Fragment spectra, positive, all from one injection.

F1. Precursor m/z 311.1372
[107.048] 999 "C7H7O+"
[108.052] 68
[118.065] 120 "C8H8N+"
[129.102] 62 "C6H13N2O+"
[144.080] 220 "C10H10N+"
[146.059] 857 "C9H8NO+"
[147.062] 67
[159.090] 55 "C10H11N2+"
[170.060] 71 "C11H8NO+"
[188.070] 924 "C11H10NO2+"
[189.072] 77
[251.091] 145
Best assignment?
Ion C18H19N2O3+, likely [M+H]+ of C18H18N2O3; structure open. (p = 0.99). Retention time: 235 s.
Ranked candidates for C18H18N2O3 [M+H]+: O=C(O)C(Cc1c[nH]c2ccccc12)NCc1ccc(O)cc1 0.30; other 0.70

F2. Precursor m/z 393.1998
[175.038] 87 "C10H7O3+"
[207.064] 113 "C11H11O4+"
[251.090] 999 "C13H15O5+"
[252.093] 141
What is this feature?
Ion formula C20H29N2O6+; adduct and structure open. This ion alone may not settle the call. (p = 0.92). Retention time: 239 s.

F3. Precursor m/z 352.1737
[175.038] 82 "C10H7O3+"
[207.064] 102 "C11H11O4+"
[251.090] 999 "C13H15O5+"
[252.094] 119
What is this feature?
Ion formula C18H26NO6+; adduct and structure open. (p = 0.98). Retention time: 240 s.

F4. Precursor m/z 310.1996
[93.069] 82 "C7H9+"
[105.069] 477 "C8H9+"
[113.058] 88 "C6H9O2+"
[119.085] 213 "C9H11+"
[121.100] 91 "C9H13+"
[133.065] 133 "C9H9O+"
[133.100] 661 "C10H13+"
[161.095] 455 "C11H13O+"
[162.098] 81
[163.075] 258 "C10H11O2+"
[164.082] 120
[177.089] 501 "C11H13O2+"
[178.097] 294
[179.105] 142 "C11H15O2+"
[207.100] 157 "C12H15O3+"
[251.090] 249
[251.126] 999 "C14H19O4+"
[252.129] 123
Annotation?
Ion formula C17H28NO4+; adduct and structure open. (p = 0.95). Retention time: 243 s.

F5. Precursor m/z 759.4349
[171.148] 46
[198.123] 78 "C9H16N3O2+"
[199.142] 132
[226.117] 331
[283.138] 79
[333.153] 45
[351.164] 78
[431.189] 80
[448.216] 999
[449.219] 288
[450.223] 50
[561.299] 76
[759.436] 87 "C37H59N8O9+ (precursor)"
What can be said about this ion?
Ion C37H59N8O9+, likely [M+H]+ of C37H58N8O9; structure open. (p = 0.92). Retention time: 246 s.

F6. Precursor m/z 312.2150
[93.070] 348 "C7H9+"
[99.043] 236 "C5H7O2+"
[105.069] 300 "C8H9+"
[107.085] 999 "C8H11+"
[121.100] 163 "C9H13+"
[133.100] 299 "C10H13+"
[135.116] 308 "C10H15+"
[139.074] 252 "C8H11O2+"
[145.099] 154 "C11H13+"
[161.094] 227 "C11H13O+"
[163.110] 657 "C11H15O+"
[177.090] 260
[178.098] 162
[191.106] 234
[251.090] 151
[251.125] 436
[253.143] 934 "C14H21O4+"
[312.214] 199 "C17H30NO4+ (precursor)"
Annotation?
Ion formula C17H30NO4+; adduct and structure open. (p = 0.96). Retention time: 247 s.

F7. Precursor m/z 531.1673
[119.048] 47 "C8H7O+"
[127.038] 42 "C6H7O3+"
[147.043] 53 "C9H7O2+"
[175.037] 342 "C10H7O3+"
[176.043] 50
[207.064] 999 "C11H11O4+"
[208.064] 107
[221.079] 43 "C12H13O4+"
[251.088] 51
[263.088] 49
[452.264] 43
What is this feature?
Ion formula C23H31O14+; adduct and structure open. Class: Cinnamic acids and derivatives. (p = 1.00). Retention time: 252 s.

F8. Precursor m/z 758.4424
[120.079] 205 "C8H10N+"
[169.132] 461
[197.127] 811
[284.160] 300
[310.211] 836
[314.146] 324
[332.160] 204
[397.238] 213
[403.229] 398
[409.277] 433
[431.227] 996
[432.230] 262
[516.318] 258
[544.310] 996
[545.312] 455
[615.378] 208 "C33H51N4O7+"
[643.377] 999
[644.379] 468
What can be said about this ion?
Ion C38H60N7O9+, likely [M+H]+ of C38H59N7O9; structure open. Class: Polypeptides. (p = 0.97). Retention time: 257 s.
Ranked candidates for C38H59N7O9 [M+H]+: CC(C)CC(NC(=O)C(NC(=O)C1CCCN1C(=O)C(CO)NC(=O)C(N)Cc1ccccc1)C(C)C)C(=O)NC(C(=O)N1CCCC1C(=O)O)C(C)C (in silico) 0.13; CCC(C)C(NC(=O)C(NC(=O)C1CCCN1C(=O)C(CO)NC(=O)C(N)Cc1ccccc1)C(C)C)C(=O)NC(C(=O)N1CCCC1C(=O)O)C(C)C (in silico) 0.04; other 0.83

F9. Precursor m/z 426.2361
[86.095] 255 "C5H12N+"
[120.080] 999 "C8H10N+"
[121.083] 95
[146.060] 56 "C9H8NO+"
[151.039] 65 "C8H7O3+"
[159.091] 49 "C10H11N2+"
[163.148] 88 "C12H19+"
[166.087] 92 "C9H12NO2+"
[195.067] 61
[207.061] 49
[222.086] 78 "C10H12N3O3+"
[233.164] 404 "C14H21N2O+"
[234.165] 61
[251.087] 106
[294.107] 62
[326.268] 168
[344.276] 70
[371.109] 133
Identity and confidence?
Ion C24H32N3O4+, likely [M+H]+ of C24H31N3O4; structure open. Class: Polypeptides. (p = 0.94). Retention time: 258 s.
Ranked candidates for C24H31N3O4 [M+H]+: Phe-Leu-Phe, CC(C)CC(NC(=O)C(N)Cc1ccccc1)C(=O)NC(Cc1ccccc1)C(=O)O 0.25; Leu-Phe-Phe, CC(C)CC(N)C(=O)NC(Cc1ccccc1)C(=O)NC(Cc1ccccc1)C(=O)O 0.17; Phe-Ile-Phe, CCC(C)C(NC(=O)C(N)Cc1ccccc1)C(=O)NC(Cc1ccccc1)C(=O)O 0.06; Phe-Phe-Leu, CC(C)CC(NC(=O)C(Cc1ccccc1)NC(=O)C(N)Cc1ccccc1)C(=O)O 0.05; other 0.47

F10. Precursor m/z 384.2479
[70.066] 104 "C4H8N+"
[112.075] 783 "C6H10NO+"
[113.080] 56
[140.070] 999 "C7H10NO2+"
[141.073] 97
[225.159] 67 "C12H21N2O2+"
What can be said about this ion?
Ion C19H34N3O5+, likely [M+H]+ of C19H33N3O5; structure open. (p = 0.95). Retention time: 260 s.

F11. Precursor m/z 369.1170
[119.048] 138 "C8H7O+"
[147.043] 304 "C9H7O2+"
[157.038] 55
[175.038] 851 "C10H7O3+"
[176.041] 96
[207.064] 999 "C11H11O4+"
[208.067] 103
Best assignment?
Ion formula C17H21O9+; adduct and structure open. Class: Cinnamic acids and derivatives. (p = 1.00). Retention time: 264 s.

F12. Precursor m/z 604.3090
[70.066] 46 "C4H8N+"
[116.070] 62 "C5H10NO2+"
[120.079] 71 "C8H10N+"
[207.066] 42
[211.095] 53
[213.122] 999 "C10H17N2O3+"
[214.123] 136
[217.132] 405 "C13H17N2O+"
[218.134] 71
[245.127] 350 "C14H17N2O2+"
[246.129] 60
[252.096] 56
[360.191] 100
[392.193] 97
[489.246] 41 "C28H33N4O4+"
[604.311] 73 "C33H42N5O6+ (precursor)"
Identity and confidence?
Ion C33H42N5O6+, likely [M+H]+ of C33H41N5O6; structure open. Class: Polypeptides. (p = 0.98). Retention time: 265 s.
Ranked candidates for C33H41N5O6 [M+H]+: NC(Cc1ccccc1)C(=O)N1CCCC1C(=O)NC(Cc1ccccc1)C(=O)N1CCCC1C(=O)N1CCCC1C(=O)O (in silico) 0.17; O=C(NC(Cc1ccccc1)C(=O)NC(Cc1ccccc1)C(=O)N1CCCC1C(=O)N1CCCC1C(=O)O)C1CCCN1 (in silico) 0.04; other 0.79

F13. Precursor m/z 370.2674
[70.065] 157 "C4H8N+"
[86.096] 194 "C5H12N+"
[147.043] 49 "C9H7O2+"
[160.132] 319 "C8H18NO2+"
[175.038] 132 "C10H7O3+"
[183.147] 999 "C10H19N2O+"
[184.151] 97
[207.063] 100
[211.142] 161 "C11H19N2O2+"
[273.216] 100 "C14H29N2O3+"
Best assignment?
Ion C19H36N3O4+, likely [M+H]+ of C19H35N3O4; structure open. Class: Carboxylic acids and derivatives. (p = 0.96). Retention time: 267 s.

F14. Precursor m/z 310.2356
[89.023] 999 "C3H5O3+"
[93.070] 129 "C7H9+"
[99.043] 338 "C5H7O2+"
[105.069] 119 "C8H9+"
[107.085] 816 "C8H11+"
[108.089] 96
[109.100] 216 "C8H13+"
[119.086] 127 "C9H11+"
[121.100] 866 "C9H13+"
[135.116] 591 "C10H15+"
[141.090] 105 "C8H13O2+"
[161.131] 294 "C12H17+"
[163.147] 723 "C12H19+"
[165.124] 74
[233.150] 80 "C15H21O2+"
[251.090] 182
[251.160] 108
[310.235] 468 "C18H32NO3+ (precursor)"
Best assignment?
Ion formula C18H32NO3+; adduct and structure open. (p = 1.00). Retention time: 275 s.

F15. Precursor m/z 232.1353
[79.054] 133 "C6H7+"
[81.000] 636 "CH5O2S+"
[81.069] 100 "C6H9+"
[82.065] 163 "C5H8N+"
[91.054] 142 "C7H7+"
[93.069] 357 "C7H9+"
[95.084] 75 "C7H11+"
[96.080] 451 "C6H10N+"
[105.044] 125
[107.085] 371 "C8H11+"
[108.081] 125 "C7H10N+"
[109.097] 138
[110.095] 459 "C7H12N+"
[123.103] 166
[124.111] 115 "C8H14N+"
[135.115] 133 "C10H15+"
[152.142] 999 "C10H18N+"
[232.135] 234 "C11H22NO2S+ (precursor)"
What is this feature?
Ion C11H22NO2S+, likely [M+H]+ of C11H21NO2S; structure open. (p = 0.91). Retention time: 299 s.
Ranked candidates for C11H21NO2S [M+H]+: Rorifone, CS(=O)(=O)CCCCCCCCCC#N 0.21; other 0.79

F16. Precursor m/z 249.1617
[81.001] 370 "CH5O2S+"
[93.069] 122 "C7H9+"
[96.080] 181 "C6H10N+"
[107.085] 163 "C8H11+"
[109.100] 102 "C8H13+"
[110.094] 144
[123.103] 49
[135.115] 146 "C10H15+"
[136.958] 72
[152.142] 838 "C10H18N+"
[153.145] 82
[154.969] 52
[232.134] 999 "C11H22NO2S+"
[233.140] 138
[247.247] 96
Best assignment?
Ion C11H25N2O2S+, likely [M+NH4]+ of C11H21NO2S; structure open. Class: Sulfonyls. (p = 0.94). Retention time: 299 s.
Ranked candidates for C11H21NO2S [M+NH4]+: Rorifone, CS(=O)(=O)CCCCCCCCCC#N 0.45; other 0.55

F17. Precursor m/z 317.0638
[105.033] 33 "C7H5O+"
[146.060] 97
[147.059] 34
[153.017] 176 "C7H5O4+"
[229.047] 154 "C13H9O4+"
[231.026] 39 "C12H7O5+"
[240.089] 32
[245.040] 52
[246.052] 131
[256.031] 35
[257.044] 168 "C14H9O5+"
[260.031] 34
[273.036] 89 "C14H9O6+"
[274.046] 191
[285.037] 128 "C15H9O6+"
[302.041] 630
[303.042] 53
[317.063] 999 "C16H13O7+ (precursor)"
Identity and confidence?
Ion formula C16H13O7+; adduct and structure open. Class: Flavonoids. (p = 1.00). Retention time: 303 s.

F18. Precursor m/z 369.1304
[117.032] 126 "C8H5O+"
[136.052] 49
[137.058] 45 "C8H9O2+"
[145.027] 682 "C9H5O2+"
[146.031] 85
[147.042] 40
[149.059] 104 "C9H9O2+"
[151.075] 45 "C9H11O2+"
[161.059] 135 "C10H9O2+"
[175.038] 77
[177.053] 999 "C10H9O3+ feruloyl acylium"
[178.057] 91
[207.064] 105
[225.090] 45 "C15H13O2+"
[253.084] 113 "C16H13O3+"
[285.110] 99 "C17H17O4+"
Annotation?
[M+H]+, C21H20O6, COc1cc(C=CC(=O)CC(=O)C=Cc2ccc(O)c(OC)c2)ccc1O, curcumin [level 2] A positional isomer or stereoisomer could give the same spectrum. Class: Phenylpropanoids and polyketides / Diarylheptanoids. Retention time: 307 s.

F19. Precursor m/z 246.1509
[79.054] 256 "C6H7+"
[81.000] 790 "CH5O2S+"
[81.070] 218 "C6H9+"
[82.065] 192 "C5H8N+"
[91.054] 148 "C7H7+"
[93.069] 291 "C7H9+"
[95.084] 149 "C7H11+"
[96.081] 362 "C6H10N+"
[107.084] 353 "C8H11+"
[110.096] 612 "C7H12N+"
[121.099] 126 "C9H13+"
[122.096] 142 "C8H12N+"
[124.111] 673 "C8H14N+"
[137.121] 122
[138.125] 99
[149.133] 110 "C11H17+"
[166.158] 999 "C11H20N+"
[246.150] 339 "C12H24NO2S+ (precursor)"
Best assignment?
Ion C12H24NO2S+, likely [M+H]+ of C12H23NO2S; structure open. Class: Sulfonyls. (p = 0.93). Retention time: 327 s.
Ranked candidates for C12H23NO2S [M+H]+: CS(=O)(=O)CCCCCCCCCCC#N (in silico) 0.19; other 0.81

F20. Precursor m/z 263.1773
[79.055] 57 "C6H7+"
[81.000] 336 "CH5O2S+"
[81.072] 41
[93.069] 53 "C7H9+"
[95.083] 41
[96.080] 101 "C6H10N+"
[105.069] 47 "C8H9+"
[107.084] 105 "C8H11+"
[110.094] 261
[121.100] 46 "C9H13+"
[124.111] 200 "C8H14N+"
[149.131] 108 "C11H17+"
[166.158] 802 "C11H20N+"
[167.160] 50
[246.151] 999 "C12H24NO2S+"
[247.157] 104
What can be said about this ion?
Ion formula C12H27N2O2S+; adduct and structure open. (p = 0.96). Retention time: 327 s.
Ranked candidates for C12H23NO2S [M+NH4]+: CS(=O)(=O)CCCCCCCCCCC#N (in silico) 0.13; other 0.87

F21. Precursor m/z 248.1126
[69.070] 221 "C5H9+"
[83.085] 274 "C6H11+"
[100.021] 141 "C4H6NS+"
[102.036] 106 "C4H8NS+"
[108.080] 557 "C7H10N+"
[114.036] 445 "C5H8NS+"
[115.044] 140
[116.052] 87 "C5H10NS+"
[122.096] 629 "C8H12N+"
[128.052] 434 "C6H10NS+"
[136.111] 173 "C9H14N+"
[140.142] 110 "C9H18N+"
[142.067] 178 "C7H12NS+"
[150.127] 204 "C10H16N+"
[151.135] 339
[184.115] 999 "C10H18NS+"
[185.119] 81
[248.113] 183 "C11H22NOS2+ (precursor)"
Best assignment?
Ion formula C11H22NOS2+; adduct and structure open. Class: Sulfoxides. (p = 0.98). Retention time: 353 s.

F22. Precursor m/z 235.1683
[107.085] 75 "C8H11+"
[109.064] 50 "C7H9O+"
[109.100] 163 "C8H13+"
[125.095] 277 "C8H13O+"
[137.095] 999 "C9H13O+"
[138.098] 75
[151.111] 325 "C10H15O+"
[179.104] 46
Which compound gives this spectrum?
Ion C15H23O2+, likely [M+H]+ of C15H22O2; structure open. (p = 0.89). Retention time: 356 s.
Ranked candidates for C15H22O2 [M+H]+: CC(C)=CC(=O)CC(C)C1CCC(C)=CC1=O 0.29; other 0.71

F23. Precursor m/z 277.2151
[79.054] 502 "C6H7+"
[91.054] 556 "C7H7+"
[93.070] 676 "C7H9+"
[95.085] 640 "C7H11+"
[105.044] 285
[105.070] 545 "C8H9+"
[107.085] 999 "C8H11+"
[109.101] 327 "C8H13+"
[119.084] 439 "C9H11+"
[121.101] 896 "C9H13+"
[131.086] 398 "C10H11+"
[133.100] 489 "C10H13+"
[135.115] 787 "C10H15+"
[145.101] 304 "C11H13+"
[147.115] 383 "C11H15+"
[149.132] 430 "C11H17+"
[173.132] 251 "C13H17+"
[277.214] 491 "C18H29O2+ (precursor)"
Which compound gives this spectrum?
Ion formula C18H29O2+; adduct and structure open. Class: Fatty Acyls. (p = 1.00). Retention time: 359 s.

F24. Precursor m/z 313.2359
[81.070] 610 "C6H9+"
[91.053] 450 "C7H7+"
[93.070] 964 "C7H9+"
[95.085] 999 "C7H11+"
[105.069] 702 "C8H9+"
[107.085] 979 "C8H11+"
[109.101] 442 "C8H13+"
[119.085] 607 "C9H11+"
[121.100] 918 "C9H13+"
[131.085] 723 "C10H11+"
[133.101] 779 "C10H13+"
[135.116] 900 "C10H15+"
[145.100] 542 "C11H13+"
[147.116] 929 "C11H15+"
[149.132] 585 "C11H17+"
[161.132] 330 "C12H17+"
[173.132] 455
[277.214] 327 "C18H29O2+"
What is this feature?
Ion formula C18H33O4+; adduct and structure open. (p = 0.97). Retention time: 360 s.

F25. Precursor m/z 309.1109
[81.070] 43
[83.085] 74
[91.054] 69 "C7H7+"
[95.086] 67
[107.085] 67
[119.048] 211 "C8H7O+"
[121.101] 47
[131.048] 105 "C9H7O+"
[131.084] 42
[135.116] 48
[145.100] 44
[147.043] 999 "C9H7O2+"
[148.047] 90
[175.038] 52
[189.053] 46 "C11H9O3+"
[207.064] 46
[225.090] 158 "C15H13O2+"
[251.091] 125
Identity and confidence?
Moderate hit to Bisdemethoxycurcumin, O=C(C=Cc1ccc(O)cc1)CC(=O)C=Cc1ccc(O)cc1; C19H16O4 as [M+H]+. The formula is firmer than the structure. Alternative with the same formula: 5-hydroxy-1,7-bis(4-hydroxyphenyl)hepta-1,4,6-trien-3-one (O=C(C=Cc1ccc(O)cc1)C=C(O)C=Cc1ccc(O)cc1). Compound class: Phenylpropanoids and polyketides / Diarylheptanoids. Retention time: 360 s.

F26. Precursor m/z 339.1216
[117.032] 79 "C8H5O+"
[119.048] 207 "C8H7O+"
[131.048] 109 "C9H7O+"
[136.051] 41
[137.058] 43 "C8H9O2+"
[145.027] 412 "C9H5O2+"
[146.031] 42
[147.043] 999 "C9H7O2+ coumaroyl acylium"
[148.046] 80
[149.059] 83 "C9H9O2+"
[177.054] 572 "C10H9O3+ feruloyl acylium"
[178.058] 59
[195.080] 102 "C14H11O+"
[223.074] 250 "C15H11O2+"
[224.078] 47
[255.101] 253 "C16H15O3+"
Best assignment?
Neutral formula C20H18O5 ([M+H]+); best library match Demethoxycurcumin, SMILES COc1cc(C=CC(=O)CC(=O)C=Cc2ccc(O)cc2)ccc1O. Belongs to Diarylheptanoids. Retention time: 364 s.

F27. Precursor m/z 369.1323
[117.033] 116 "C8H5O+"
[136.051] 55
[137.058] 48 "C8H9O2+"
[145.028] 643 "C9H5O2+"
[146.032] 86
[149.059] 104 "C9H9O2+"
[151.074] 68 "C9H11O2+"
[161.059] 165 "C10H9O2+"
[177.054] 999 "C10H9O3+"
[178.057] 117
[225.090] 61 "C15H13O2+"
[253.085] 170 "C16H13O3+"
[285.111] 179 "C17H17O4+"
What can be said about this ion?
[M+H]+ of curcumin (C21H20O6); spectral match. Oc1ccc(C=CC(=O)CC(=O)C=Cc2ccc(O)c(OC)c2)cc1OC The isomer COc1cc(C=CC(=O)C=C(O)C=Cc2ccc(O)c(OC)c2)ccc1O fits about as well. (Phenylpropanoids and polyketides > Diarylheptanoids). Retention time: 368 s.

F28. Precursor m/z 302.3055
[88.074] 81
[105.070] 50
[106.086] 86
[107.048] 70
[198.037] 47
[258.281] 42 "C16H36NO+"
[284.295] 221 "C18H38NO+"
[285.296] 54
[302.305] 999 "C18H40NO2+ (precursor)"
Annotation?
Ion formula C18H40NO2+; adduct and structure open. (p = 1.00). Retention time: 384 s.

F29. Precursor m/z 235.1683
[91.055] 55 "C7H7+"
[93.070] 214 "C7H9+"
[105.071] 80 "C8H9+"
[109.102] 40 "C8H13+"
[117.070] 102 "C9H9+"
[119.085] 698 "C9H11+"
[120.089] 70
[121.101] 999 "C9H13+"
[122.104] 41
[137.094] 89 "C9H13O+"
[157.096] 52
Annotation?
Ion formula C15H23O2+; adduct and structure open. (p = 1.00). Retention time: 387 s.

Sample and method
Source given for the study: food metagenome
MS platform: maXis
Preparation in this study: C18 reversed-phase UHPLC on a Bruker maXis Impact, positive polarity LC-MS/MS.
Study design: A test dataset of diverse food samples (plant, meat, dairy, fish, processed foods) analysed by untargeted LC-MS/MS for a food ontology and metabolomics workshop. Each run is a different food item; no experimental intervention is designed.
This injection: method: maXis Impact C18 RP-UHPLC positive mode; setting: food; material: dijon mustard
Study: GFOP CMI workshop test data
Keywords: CMI workshop
